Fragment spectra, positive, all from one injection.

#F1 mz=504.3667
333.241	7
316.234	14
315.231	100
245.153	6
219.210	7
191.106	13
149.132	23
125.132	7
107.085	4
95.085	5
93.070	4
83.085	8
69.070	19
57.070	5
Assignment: The ion is C30H50NO5+. Observed at 7.9 min.
Assigned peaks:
- 333.241: C21H33O3+
- 315.231: C21H31O2+
- 245.153: C16H21O2+
- 219.210: C16H27+
- 191.106: C12H15O2+
- 149.132: C11H17+
- 125.132: C9H17+
- 107.085: C8H11+
- 95.085: C7H11+
- 83.085: C6H11+
- 69.070: C5H9+
- 57.070: C4H9+

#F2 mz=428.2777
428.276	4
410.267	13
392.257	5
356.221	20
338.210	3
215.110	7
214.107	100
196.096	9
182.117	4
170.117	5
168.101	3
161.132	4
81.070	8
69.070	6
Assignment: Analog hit: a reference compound | CCC(C)c1c(O)c(C(=O)C2C3C(C)CC(C)CC3C=CC2C2(C)OC2C)c(O)n1C | [M+H]+ | delta -2.0157 | -H2. So [M+H]+ of C26H37NO4. Most simply two fewer hydrogens (one more ring or double bond), position undetermined. The scaffold is a hypothesis. Observed at 8.0 min.
Assigned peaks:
- 428.276: C26H38NO4+ precursor
- 410.267: C26H36NO3+
- 392.257: C26H34NO2+
- 356.221: C22H30NO3+
- 338.210: C22H28NO2+
- 214.107: C10H16NO4+
- 196.096: C10H14NO3+
- 182.117: C10H16NO2+
- 170.117: C9H16NO2+
- 168.101: C9H14NO2+
- 161.132: C12H17+
- 81.070: C6H9+
- 69.070: C5H9+

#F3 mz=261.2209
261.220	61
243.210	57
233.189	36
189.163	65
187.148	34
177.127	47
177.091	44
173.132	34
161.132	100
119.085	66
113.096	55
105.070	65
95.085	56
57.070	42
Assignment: The ion is C18H29O+. Observed at 8.0 min.
Assigned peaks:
- 261.220: C18H29O+ precursor
- 243.210: C18H27+
- 233.189: C16H25O+
- 189.163: C14H21+
- 187.148: C14H19+
- 177.127: C12H17O+
- 173.132: C13H17+
- 161.132: C12H17+
- 119.085: C9H11+
- 113.096: C7H13O+
- 105.070: C8H9+
- 95.085: C7H11+
- 57.070: C4H9+

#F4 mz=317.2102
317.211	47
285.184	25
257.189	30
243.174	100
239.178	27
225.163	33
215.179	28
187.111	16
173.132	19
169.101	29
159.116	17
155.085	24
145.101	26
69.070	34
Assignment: The ion is C20H29O3+. Another ion of the same compound would help confirm this. Observed at 7.8 min.
Assigned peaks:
- 317.211: C20H29O3+ precursor
- 285.184: C19H25O2+
- 257.189: C18H25O+
- 243.174: C17H23O+
- 239.178: C18H23+
- 225.163: C17H21+
- 215.179: C16H23+
- 187.111: C13H15O+
- 173.132: C13H17+
- 169.101: C13H13+
- 159.116: C12H15+
- 155.085: C12H11+
- 145.101: C11H13+
- 69.070: C5H9+

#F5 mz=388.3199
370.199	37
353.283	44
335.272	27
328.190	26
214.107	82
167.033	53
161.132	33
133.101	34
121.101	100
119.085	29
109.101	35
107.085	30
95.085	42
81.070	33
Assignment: C25H42NO2+; most likely C25H38O2 as [M+NH4]+. No structure assigned. Observed at 7.7 min.
Assigned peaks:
- 353.283: C25H37O+
- 335.272: C25H35+
- 161.132: C12H17+
- 133.101: C10H13+
- 119.085: C9H11+
- 109.101: C8H13+
- 107.085: C8H11+
- 95.085: C7H11+
- 81.070: C6H9+

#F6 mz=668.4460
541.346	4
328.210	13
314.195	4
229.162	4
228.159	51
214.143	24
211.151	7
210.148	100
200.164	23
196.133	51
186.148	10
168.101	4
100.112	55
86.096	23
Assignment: The ion is C35H62N3O9+. Observed at 7.8 min.
Assigned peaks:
- 328.210: C17H30NO5+
- 228.159: C12H22NO3+
- 214.143: C11H20NO3+
- 210.148: C12H20NO2+
- 200.164: C11H22NO2+
- 196.133: C11H18NO2+
- 186.148: C10H20NO2+
- 168.101: C9H14NO2+
- 100.112: C6H14N+
- 86.096: C5H12N+

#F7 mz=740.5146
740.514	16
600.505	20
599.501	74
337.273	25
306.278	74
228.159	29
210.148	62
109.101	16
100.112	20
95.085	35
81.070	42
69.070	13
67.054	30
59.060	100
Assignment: The ion is C38H70N5O9+. Another ion of the same compound would help confirm this. Observed at 8.1 min.
Assigned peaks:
- 740.514: C38H70N5O9+ precursor
- 599.501: C37H65N3O3+•
- 337.273: C21H37O3+
- 306.278: C20H36NO+
- 228.159: C12H22NO3+
- 210.148: C12H20NO2+
- 109.101: C8H13+
- 100.112: C6H14N+
- 95.085: C7H11+
- 81.070: C6H9+
- 69.070: C5H9+
- 67.054: C5H7+
- 59.060: C2H7N2+

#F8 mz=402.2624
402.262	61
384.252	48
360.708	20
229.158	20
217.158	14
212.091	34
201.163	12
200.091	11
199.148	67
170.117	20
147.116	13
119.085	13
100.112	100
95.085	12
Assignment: C24H36NO4+; most likely C24H35NO4 as [M+H]+. No structure assigned. Observed at 8.1 min.
Assigned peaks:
- 402.262: C24H36NO4+ precursor
- 384.252: C24H34NO3+
- 229.158: C16H21O+
- 217.158: C15H21O+
- 212.091: C10H14NO4+
- 201.163: C15H21+
- 200.091: C9H14NO4+
- 199.148: C15H19+
- 170.117: C9H16NO2+
- 147.116: C11H15+
- 119.085: C9H11+
- 100.112: C6H14N+
- 95.085: C7H11+

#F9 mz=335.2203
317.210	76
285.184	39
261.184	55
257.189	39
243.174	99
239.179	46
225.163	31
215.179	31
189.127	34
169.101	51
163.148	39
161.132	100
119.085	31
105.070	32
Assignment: C20H31O4+; most likely C20H30O4 as [M+H]+. No structure assigned. Observed at 7.7 min.
Assigned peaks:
- 317.210: C20H29O3+
- 285.184: C19H25O2+
- 261.184: C17H25O2+
- 257.189: C18H25O+
- 243.174: C17H23O+
- 239.179: C18H23+
- 225.163: C17H21+
- 215.179: C16H23+
- 189.127: C13H17O+
- 169.101: C13H13+
- 163.148: C12H19+
- 161.132: C12H17+
- 119.085: C9H11+
- 105.070: C8H9+

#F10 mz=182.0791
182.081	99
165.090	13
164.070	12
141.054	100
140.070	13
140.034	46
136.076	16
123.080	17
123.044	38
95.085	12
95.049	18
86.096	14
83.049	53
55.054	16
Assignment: The ion is C9H12NO3+. Observed at 8.0 min.
Assigned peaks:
- 182.081: C9H12NO3+ precursor
- 164.070: C9H10NO2+
- 141.054: C7H9O3+
- 140.070: C7H10NO2+
- 140.034: C6H6NO3+
- 136.076: C8H10NO+
- 123.080: C8H11O+
- 123.044: C7H7O2+
- 95.085: C7H11+
- 95.049: C6H7O+
- 83.049: C5H7O+
- 55.054: C4H7+

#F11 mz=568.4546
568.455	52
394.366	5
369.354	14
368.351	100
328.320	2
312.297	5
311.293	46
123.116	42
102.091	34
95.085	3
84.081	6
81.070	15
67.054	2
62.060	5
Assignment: C33H62NO6+; most likely C33H61NO6 as [M+H]+. No structure assigned. Observed at 8.1 min.
Candidates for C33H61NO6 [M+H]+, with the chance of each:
- CCCCCCCCCCCCCCCCCC(=O)OCCN1C(C)(C)CC(OC(=O)CCC(=O)O)CC1(C)C (in silico) (0.22)
- other (0.78)
Assigned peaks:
- 568.455: C33H62NO6+ precursor
- 394.366: C25H48NO2+
- 368.351: C23H46NO2+
- 311.293: C20H39O2+
- 123.116: C9H15+
- 102.091: C5H12NO+
- 84.081: C5H10N+
- 81.070: C6H9+
- 62.060: C2H8NO+

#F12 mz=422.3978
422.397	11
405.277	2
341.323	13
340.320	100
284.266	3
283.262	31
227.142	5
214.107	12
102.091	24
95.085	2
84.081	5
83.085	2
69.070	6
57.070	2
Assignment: The ion is C27H52NO2+. Observed at 7.9 min.
Assigned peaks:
- 422.397: C27H52NO2+ precursor
- 340.320: C21H42NO2+
- 283.262: C18H35O2+
- 102.091: C5H12NO+
- 84.081: C5H10N+
- 69.070: C5H9+

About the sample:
Source: Alternaria
Acquired on: Q Exactive
Preparation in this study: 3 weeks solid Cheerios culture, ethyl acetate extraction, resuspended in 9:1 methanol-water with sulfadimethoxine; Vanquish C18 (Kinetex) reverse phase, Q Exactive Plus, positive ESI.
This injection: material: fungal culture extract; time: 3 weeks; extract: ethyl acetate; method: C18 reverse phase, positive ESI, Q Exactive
Data set: Chemical and Genetic Fungal Diversity
